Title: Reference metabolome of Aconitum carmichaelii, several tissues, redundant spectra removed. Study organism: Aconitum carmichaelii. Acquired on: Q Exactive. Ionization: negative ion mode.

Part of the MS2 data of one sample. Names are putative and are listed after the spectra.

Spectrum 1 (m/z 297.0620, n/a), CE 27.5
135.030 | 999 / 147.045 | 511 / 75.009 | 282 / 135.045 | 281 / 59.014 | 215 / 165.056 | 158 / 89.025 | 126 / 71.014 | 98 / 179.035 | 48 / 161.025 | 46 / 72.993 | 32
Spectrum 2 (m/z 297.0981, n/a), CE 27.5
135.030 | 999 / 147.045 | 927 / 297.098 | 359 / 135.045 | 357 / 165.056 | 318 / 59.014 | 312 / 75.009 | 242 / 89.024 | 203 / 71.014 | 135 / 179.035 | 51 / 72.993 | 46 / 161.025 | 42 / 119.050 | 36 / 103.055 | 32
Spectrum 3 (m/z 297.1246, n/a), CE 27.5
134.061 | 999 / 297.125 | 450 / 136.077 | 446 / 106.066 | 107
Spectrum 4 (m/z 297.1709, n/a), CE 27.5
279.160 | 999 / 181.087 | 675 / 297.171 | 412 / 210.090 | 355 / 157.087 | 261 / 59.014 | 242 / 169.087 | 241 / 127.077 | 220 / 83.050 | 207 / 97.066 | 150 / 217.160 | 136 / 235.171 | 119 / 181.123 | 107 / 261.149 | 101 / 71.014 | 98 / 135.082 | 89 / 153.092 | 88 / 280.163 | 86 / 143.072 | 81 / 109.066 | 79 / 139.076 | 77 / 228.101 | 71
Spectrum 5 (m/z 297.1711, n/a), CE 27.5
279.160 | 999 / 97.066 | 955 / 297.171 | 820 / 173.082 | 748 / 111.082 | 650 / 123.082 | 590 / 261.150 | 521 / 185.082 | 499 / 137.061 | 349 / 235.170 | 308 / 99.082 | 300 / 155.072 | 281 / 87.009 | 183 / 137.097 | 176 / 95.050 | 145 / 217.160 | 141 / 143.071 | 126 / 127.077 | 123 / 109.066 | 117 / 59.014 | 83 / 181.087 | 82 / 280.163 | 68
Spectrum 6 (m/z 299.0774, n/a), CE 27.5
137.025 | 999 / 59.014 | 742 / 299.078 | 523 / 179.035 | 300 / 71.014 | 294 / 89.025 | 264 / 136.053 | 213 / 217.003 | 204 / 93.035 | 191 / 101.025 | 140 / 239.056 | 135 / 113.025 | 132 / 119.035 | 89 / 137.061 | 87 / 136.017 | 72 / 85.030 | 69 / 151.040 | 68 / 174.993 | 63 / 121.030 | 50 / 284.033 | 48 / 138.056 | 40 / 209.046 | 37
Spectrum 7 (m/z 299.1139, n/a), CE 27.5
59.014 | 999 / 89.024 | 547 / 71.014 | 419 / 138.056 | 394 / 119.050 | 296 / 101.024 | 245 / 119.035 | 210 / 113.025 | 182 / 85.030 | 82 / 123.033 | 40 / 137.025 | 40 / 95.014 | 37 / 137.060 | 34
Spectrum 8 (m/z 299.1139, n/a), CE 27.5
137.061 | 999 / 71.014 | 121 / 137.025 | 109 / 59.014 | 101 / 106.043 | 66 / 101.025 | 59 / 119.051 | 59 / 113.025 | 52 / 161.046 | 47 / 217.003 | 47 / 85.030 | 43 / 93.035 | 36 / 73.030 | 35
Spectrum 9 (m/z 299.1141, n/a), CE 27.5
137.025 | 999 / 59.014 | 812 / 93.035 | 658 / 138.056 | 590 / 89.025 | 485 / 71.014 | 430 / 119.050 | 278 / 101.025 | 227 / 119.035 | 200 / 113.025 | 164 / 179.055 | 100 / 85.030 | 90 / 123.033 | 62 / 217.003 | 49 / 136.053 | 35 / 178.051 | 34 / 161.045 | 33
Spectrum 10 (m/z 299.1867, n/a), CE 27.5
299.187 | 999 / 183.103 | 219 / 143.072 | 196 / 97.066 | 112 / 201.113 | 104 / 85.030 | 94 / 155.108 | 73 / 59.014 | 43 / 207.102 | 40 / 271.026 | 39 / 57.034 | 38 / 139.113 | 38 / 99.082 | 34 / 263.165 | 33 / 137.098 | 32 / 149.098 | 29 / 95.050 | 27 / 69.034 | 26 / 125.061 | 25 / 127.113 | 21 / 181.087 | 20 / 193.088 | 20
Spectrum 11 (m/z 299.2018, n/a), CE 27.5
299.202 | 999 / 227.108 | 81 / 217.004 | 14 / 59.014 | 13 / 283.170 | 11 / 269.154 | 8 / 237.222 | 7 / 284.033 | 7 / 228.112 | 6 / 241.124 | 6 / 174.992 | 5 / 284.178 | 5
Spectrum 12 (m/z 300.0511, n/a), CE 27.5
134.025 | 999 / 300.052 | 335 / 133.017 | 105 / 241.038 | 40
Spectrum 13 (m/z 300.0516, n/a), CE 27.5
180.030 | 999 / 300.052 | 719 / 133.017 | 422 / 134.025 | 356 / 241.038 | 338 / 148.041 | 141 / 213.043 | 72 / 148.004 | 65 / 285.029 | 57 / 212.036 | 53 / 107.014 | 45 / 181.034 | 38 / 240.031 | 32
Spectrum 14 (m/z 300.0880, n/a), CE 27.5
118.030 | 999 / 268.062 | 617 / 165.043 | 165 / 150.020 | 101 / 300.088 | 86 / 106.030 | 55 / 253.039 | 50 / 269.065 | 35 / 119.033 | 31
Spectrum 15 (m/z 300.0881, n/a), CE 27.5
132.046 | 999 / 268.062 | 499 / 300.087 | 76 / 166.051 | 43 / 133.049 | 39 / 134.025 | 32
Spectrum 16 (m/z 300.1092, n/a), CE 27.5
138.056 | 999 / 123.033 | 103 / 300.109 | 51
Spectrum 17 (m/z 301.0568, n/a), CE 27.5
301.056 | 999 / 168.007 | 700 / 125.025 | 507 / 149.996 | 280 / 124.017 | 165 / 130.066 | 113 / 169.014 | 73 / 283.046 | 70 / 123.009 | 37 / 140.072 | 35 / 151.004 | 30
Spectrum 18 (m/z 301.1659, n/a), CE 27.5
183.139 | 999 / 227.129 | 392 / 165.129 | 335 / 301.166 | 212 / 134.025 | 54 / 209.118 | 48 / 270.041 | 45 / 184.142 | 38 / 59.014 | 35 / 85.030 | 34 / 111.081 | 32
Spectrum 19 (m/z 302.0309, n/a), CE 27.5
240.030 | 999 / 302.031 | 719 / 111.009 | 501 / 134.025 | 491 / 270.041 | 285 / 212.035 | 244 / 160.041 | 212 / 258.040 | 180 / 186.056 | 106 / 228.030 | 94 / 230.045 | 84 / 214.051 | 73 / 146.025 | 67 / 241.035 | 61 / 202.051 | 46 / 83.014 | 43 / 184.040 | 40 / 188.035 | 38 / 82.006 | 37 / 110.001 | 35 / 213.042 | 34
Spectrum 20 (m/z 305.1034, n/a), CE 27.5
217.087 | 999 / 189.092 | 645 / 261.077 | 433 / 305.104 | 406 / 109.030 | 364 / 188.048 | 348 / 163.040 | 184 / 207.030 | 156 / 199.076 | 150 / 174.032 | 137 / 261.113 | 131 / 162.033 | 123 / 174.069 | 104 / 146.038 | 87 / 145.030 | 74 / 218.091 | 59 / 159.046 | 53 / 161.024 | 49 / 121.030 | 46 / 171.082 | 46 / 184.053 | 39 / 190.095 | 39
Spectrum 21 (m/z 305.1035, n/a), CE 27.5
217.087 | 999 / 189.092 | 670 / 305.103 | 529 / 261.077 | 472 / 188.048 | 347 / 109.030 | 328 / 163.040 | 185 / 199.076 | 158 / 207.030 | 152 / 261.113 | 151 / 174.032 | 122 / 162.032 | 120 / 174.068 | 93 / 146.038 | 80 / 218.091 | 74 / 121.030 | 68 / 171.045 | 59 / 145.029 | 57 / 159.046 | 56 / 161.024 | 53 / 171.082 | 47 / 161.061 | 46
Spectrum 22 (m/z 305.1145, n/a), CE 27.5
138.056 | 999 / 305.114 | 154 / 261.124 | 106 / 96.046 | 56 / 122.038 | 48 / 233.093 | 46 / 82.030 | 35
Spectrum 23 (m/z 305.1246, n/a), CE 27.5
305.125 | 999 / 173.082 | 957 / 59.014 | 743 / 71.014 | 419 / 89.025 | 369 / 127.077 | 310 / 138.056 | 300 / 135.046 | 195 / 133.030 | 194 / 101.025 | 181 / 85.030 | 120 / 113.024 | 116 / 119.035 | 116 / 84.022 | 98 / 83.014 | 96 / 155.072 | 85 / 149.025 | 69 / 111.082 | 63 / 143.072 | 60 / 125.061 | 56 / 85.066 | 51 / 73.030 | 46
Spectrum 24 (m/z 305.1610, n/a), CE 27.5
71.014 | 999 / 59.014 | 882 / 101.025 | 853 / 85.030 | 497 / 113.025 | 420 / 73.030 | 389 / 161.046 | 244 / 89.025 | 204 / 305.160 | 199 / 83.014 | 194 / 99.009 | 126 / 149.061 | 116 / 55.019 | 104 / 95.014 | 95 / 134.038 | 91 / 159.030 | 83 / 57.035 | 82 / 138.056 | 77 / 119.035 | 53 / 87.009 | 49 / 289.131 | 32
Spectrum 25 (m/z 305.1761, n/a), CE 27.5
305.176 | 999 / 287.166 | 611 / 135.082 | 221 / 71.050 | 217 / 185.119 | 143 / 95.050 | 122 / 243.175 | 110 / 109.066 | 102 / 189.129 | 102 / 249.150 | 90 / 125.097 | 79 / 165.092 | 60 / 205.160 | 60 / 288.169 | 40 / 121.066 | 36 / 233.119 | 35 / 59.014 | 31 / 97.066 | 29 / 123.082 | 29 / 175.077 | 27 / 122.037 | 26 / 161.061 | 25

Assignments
1 (297.0620): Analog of 2-[(E)-3-(3,4-dihydroxyphenyl)prop-2-enoyl]oxy-3,4-dihydroxy-2-methylbutanoic acid (CC(OC(=O)C=Cc1ccc(O)c(O)c1)(C(=O)O)C(O)CO); mass difference -14.0157, -CH2. 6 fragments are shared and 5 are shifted. That gives C13H14O8 ([M-H]-). Suggests one CH2 fewer (demethylated form or lower homolog). The link is tentative.
Peaks: 59.014 C2H3O2-; 71.014 C3H3O2-; 72.993 C2HO3-; 75.009 C2H3O3-; 89.025 C3H5O3-; 135.030 C4H7O5-; 135.045 C8H7O2-; 161.025 C9H5O3-; 179.035 C9H7O4-
2 (297.0981): Ion C14H17O7-, likely [M-H]- of C14H18O7; structure open. (p = 0.91).
Peaks: 59.014 C2H3O2-; 71.014 C3H3O2-; 72.993 C2HO3-; 75.009 C2H3O3-; 89.024 C3H5O3-; 135.030 C4H7O5-; 135.045 C8H7O2-; 147.045 C9H7O2-; 161.025 C9H5O3-; 165.056 C9H9O3-; 179.035 C9H7O4-; 297.098 C14H17O7- (precursor)
3 (297.1246): Ion C17H17N2O3-, likely [M-H]- of C17H18N2O3; structure open.
Peaks: 106.066 C7H8N-; 134.061 C8H8NO-; 136.077 C8H10NO-; 297.125 C17H17N2O3- (precursor)
4 (297.1709): Ion C16H25O5-, likely [M-H]- of C16H26O5; structure open. (p = 1.00).
Peaks: 59.014 C2H3O2-; 71.014 C3H3O2-; 83.050 C5H7O-; 97.066 C6H9O-; 109.066 C7H9O-; 127.077 C7H11O2-; 135.082 C9H11O-; 139.076 C8H11O2-; 143.072 C7H11O3-; 153.092 C9H13O2-; 157.087 C8H13O3-; 169.087 C9H13O3-; 181.087 C10H13O3-; 181.123 C11H17O2-; 210.090 C11H14O4-•; 217.160 C15H21O-; 235.171 C15H23O2-; 261.149 C16H21O3-; 279.160 C16H23O4-; 297.171 C16H25O5- (precursor)
5 (297.1711): Ion C16H25O5-, likely [M-H]- of C16H26O5; structure open. (p = 0.99).
Peaks: 59.014 C2H3O2-; 87.009 C3H3O3-; 95.050 C6H7O-; 97.066 C6H9O-; 99.082 C6H11O-; 109.066 C7H9O-; 111.082 C7H11O-; 123.082 C8H11O-; 127.077 C7H11O2-; 137.061 C8H9O2-; 137.097 C9H13O-; 143.071 C7H11O3-; 155.072 C8H11O3-; 173.082 C8H13O4-; 181.087 C10H13O3-; 185.082 C9H13O4-; 217.160 C15H21O-; 235.170 C15H23O2-; 261.150 C16H21O3-; 279.160 C16H23O4-; 297.171 C16H25O5- (precursor)
6 (299.0774): The ion is C13H15O8-.
Peaks: 59.014 C2H3O2-; 71.014 C3H3O2-; 85.030 C4H5O2-; 89.025 C3H5O3-; 93.035 C6H5O-; 101.025 C4H5O3-; 113.025 C5H5O3-; 119.035 C4H7O4-; 121.030 C7H5O2-; 136.053 C8H8O2-•; 137.025 C7H5O3-; 137.061 C8H9O2-; 151.040 C8H7O3-; 179.035 C9H7O4-; 239.056 C11H11O6-; 299.078 C13H15O8- (precursor)
7 (299.1139): [M-H]- of Salidroside (C14H20O7); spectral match. OCC1OC(OCCc2ccc(O)cc2)C(O)C(O)C1O No standard was run, so an isomer is possible. Compound class: Organooxygen compounds.
Peaks: 59.014 C2H3O2-; 71.014 C3H3O2-; 85.030 C4H5O2-; 89.024 C3H5O3-; 95.014 C5H3O2-; 101.024 C4H5O3-; 113.025 C5H5O3-; 119.035 C4H7O4-; 119.050 C8H7O-; 137.060 C8H9O2-
8 (299.1139): Level 3: C14H20O7 | [M-H]- | 2-[4-(2-hydroxyethyl)phenoxy]-6-(hydroxymethyl)oxane-3,4,5-triol or isomer | OCCc1ccc(OC2OC(CO)C(O)C(O)C2O)cc1. Compound class: Organic oxygen compounds / Organooxygen compounds.
Peaks: 59.014 C2H3O2-; 71.014 C3H3O2-; 73.030 C3H5O2-; 85.030 C4H5O2-; 93.035 C6H5O-; 101.025 C4H5O3-; 113.025 C5H5O3-; 119.051 C8H7O-; 137.025 C7H5O3-; 137.061 C8H9O2-
9 (299.1141): C14H20O7, [M-H]-: Salidroside or an isomer (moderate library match). OCC1OC(OCCc2ccc(O)cc2)C(O)C(O)C1O. Class: Organooxygen compounds.
Peaks: 59.014 C2H3O2-; 71.014 C3H3O2-; 85.030 C4H5O2-; 89.025 C3H5O3-; 101.025 C4H5O3-; 113.025 C5H5O3-; 119.035 C4H7O4-; 119.050 C8H7O-; 137.025 C7H5O3-
10 (299.1867): The ion is C16H27O5-. Class: Fatty Acyls. (p = 1.00).
Peaks: 57.034 C3H5O-; 59.014 C2H3O2-; 69.034 C4H5O-; 85.030 C4H5O2-; 95.050 C6H7O-; 97.066 C6H9O-; 99.082 C6H11O-; 125.061 C7H9O2-; 127.113 C8H15O-; 137.098 C9H13O-; 139.113 C9H15O-; 143.072 C7H11O3-; 149.098 C10H13O-; 155.108 C9H15O2-; 181.087 C10H13O3-; 183.103 C10H15O3-; 201.113 C10H17O4-; 263.165 C16H23O3-; 299.187 C16H27O5- (precursor)
11 (299.2018): Ion C20H27O2-, likely [M-H]- of C20H28O2; structure open. Class: Prenol lipids. (p = 0.99).
Structure candidates for C20H28O2 [M-H]-, most likely first: Sugiol, CC(C)c1cc2c(cc1O)C1(C)CCCC(C)(C)C1CC2=O (0.29); 7-Oxototarol, CC(C)c1c(O)ccc2c1C(=O)CC1C(C)(C)CCCC21C (0.06); CC(C)c1cc2c(cc1O)C(=O)CC1C(C)(C)CCCC21C (0.05); CCc1cc2c(cc1OC)C(=O)CC1C(C)(C)CCCC21C (0.04); something else (0.56)
Peaks: 59.014 C2H3O2-; 227.108 C15H15O2-; 241.124 C16H17O2-; 283.170 C19H23O2-; 299.202 C20H27O2- (precursor)
12 (300.0511): The ion is C15H10NO6-.
Peaks: 134.025 C7H4NO2-; 300.052 C15H10NO6- (precursor)
13 (300.0516): The ion is C15H10NO6-. (p = 0.99).
Peaks: 134.025 C7H4NO2-; 148.041 C8H6NO2-; 180.030 C8H6NO4-; 241.038 C13H7NO4-•; 300.052 C15H10NO6- (precursor)
14 (300.0880): Ion C16H14NO5-, likely [M-H]- of C16H15NO5; structure open. (p = 0.81).
Structure candidates for C16H15NO5 [M-H]-, most likely first: 4-methoxydianthramide B, COC(=O)c1ccc(OC)cc1NC(=O)c1ccccc1O (0.28); something else (0.72)
Peaks: 106.030 C6H4NO-; 118.030 C7H4NO-; 150.020 C7H4NO3-; 165.043 C8H7NO3-•; 268.062 C15H10NO4-; 300.088 C16H14NO5- (precursor)
15 (300.0881): Best ion formula, uncertain: C16H14NO5-. (p = 0.61).
Peaks: 132.046 C8H6NO-; 166.051 C8H8NO3-; 268.062 C15H10NO4-; 300.087 C16H14NO5- (precursor)
16 (300.1092): Ion C13H18NO7-, likely [M-H]- of C13H19NO7; structure open.
Structure candidates for C13H19NO7 [M-H]-, most likely first: CCC1=C(C)C(=O)N(C2OC(CO)C(O)C(O)C2O)C1=O (0.33); something else (0.67)
Peaks: 123.033 C6H5NO2-•; 138.056 C7H8NO2-; 300.109 C13H18NO7- (precursor)
17 (301.0568): Ion C12H13O9-, likely [M-H]- of C12H14O9; structure open.
Peaks: 124.017 C6H4O3-•; 125.025 C6H5O3-; 168.007 C7H4O5-•; 169.014 C7H5O5-; 283.046 C12H11O8-; 301.056 C12H13O9- (precursor)
18 (301.1659): The ion is C15H25O6-.
Peaks: 165.129 C11H17O-; 183.139 C11H19O2-; 209.118 C12H17O3-; 227.129 C12H19O4-; 301.166 C15H25O6- (precursor)
19 (302.0309): Ion C14H8NO7-, likely [M-H]- of C14H9NO7; structure open. (p = 0.95).
Peaks: 83.014 C4H3O2-; 111.009 C5H3O3-; 134.025 C7H4NO2-; 184.040 C11H6NO2-; 186.056 C11H8NO2-; 202.051 C11H8NO3-; 214.051 C12H8NO3-; 230.045 C12H8NO4-; 258.040 C13H8NO5-; 302.031 C14H8NO7- (precursor)
20 (305.1034): Ion C16H17O6-, likely [M-H]- of C16H18O6; structure open. (p = 0.99).
Peaks: 109.030 C6H5O2-; 121.030 C7H5O2-; 145.030 C9H5O2-; 159.046 C10H7O2-; 161.024 C9H5O3-; 162.033 C9H6O3-•; 163.040 C9H7O3-; 171.082 C12H11O-; 174.032 C10H6O3-•; 174.069 C11H10O2-•; 188.048 C11H8O3-•; 189.092 C12H13O2-; 199.076 C13H11O2-; 207.030 C10H7O5-; 217.087 C13H13O3-; 261.077 C14H13O5-; 261.113 C15H17O4-; 305.104 C16H17O6- (precursor)
21 (305.1035): Ion C16H17O6-, likely [M-H]- of C16H18O6; structure open.
Peaks: 109.030 C6H5O2-; 121.030 C7H5O2-; 145.029 C9H5O2-; 159.046 C10H7O2-; 161.024 C9H5O3-; 161.061 C10H9O2-; 162.032 C9H6O3-•; 163.040 C9H7O3-; 171.045 C11H7O2-; 171.082 C12H11O-; 174.032 C10H6O3-•; 188.048 C11H8O3-•; 189.092 C12H13O2-; 199.076 C13H11O2-; 207.030 C10H7O5-; 217.087 C13H13O3-; 261.077 C14H13O5-; 261.113 C15H17O4-; 305.103 C16H17O6- (precursor)
22 (305.1145): Ion C15H17N2O5-, likely [M-H]- of C15H18N2O5; structure open.
Peaks: 96.046 C5H6NO-; 138.056 C7H8NO2-; 233.093 C12H13N2O3-; 261.124 C14H17N2O3-; 305.114 C15H17N2O5- (precursor)
23 (305.1246): Ion C13H21O8-, likely [M-H]- of C13H22O8; structure open. (p = 0.91).
Peaks: 59.014 C2H3O2-; 71.014 C3H3O2-; 73.030 C3H5O2-; 83.014 C4H3O2-; 85.030 C4H5O2-; 85.066 C5H9O-; 89.025 C3H5O3-; 101.025 C4H5O3-; 111.082 C7H11O-; 113.024 C5H5O3-; 119.035 C4H7O4-; 125.061 C7H9O2-; 127.077 C7H11O2-; 133.030 C8H5O2-; 135.046 C8H7O2-; 143.072 C7H11O3-; 149.025 C8H5O3-; 155.072 C8H11O3-; 173.082 C8H13O4-; 305.125 C13H21O8- (precursor)
24 (305.1610): Ion C14H25O7-, likely [M-H]- of C14H26O7; structure open.
Peaks: 55.019 C3H3O-; 57.035 C3H5O-; 59.014 C2H3O2-; 71.014 C3H3O2-; 73.030 C3H5O2-; 83.014 C4H3O2-; 85.030 C4H5O2-; 87.009 C3H3O3-; 89.025 C3H5O3-; 95.014 C5H3O2-; 99.009 C4H3O3-; 101.025 C4H5O3-; 113.025 C5H5O3-; 119.035 C4H7O4-; 149.061 C9H9O2-; 159.030 C6H7O5-; 161.046 C6H9O5-; 305.160 C14H25O7- (precursor)
25 (305.1761): Ion C18H25O4-, likely [M-H]- of C18H26O4; structure open. (p = 0.97).
Structure candidates for C18H26O4 [M-H]-, most likely first: CCC(O)C=CC1C(=O)C=CC1CC=CCCCCC(=O)O (0.09); CCC(=O)C=CC1=C(CCCCCCCC(=O)O)C(=O)CC1 (in silico) (0.05); something else (0.86)
Peaks: 59.014 C2H3O2-; 71.050 C4H7O-; 95.050 C6H7O-; 97.066 C6H9O-; 109.066 C7H9O-; 121.066 C8H9O-; 123.082 C8H11O-; 125.097 C8H13O-; 135.082 C9H11O-; 161.061 C10H9O2-; 165.092 C10H13O2-; 175.077 C11H11O2-; 185.119 C10H17O3-; 189.129 C13H17O-; 205.160 C14H21O-; 233.119 C14H17O3-; 243.175 C17H23O-; 249.150 C15H21O3-; 287.166 C18H23O3-; 305.176 C18H25O4- (precursor)
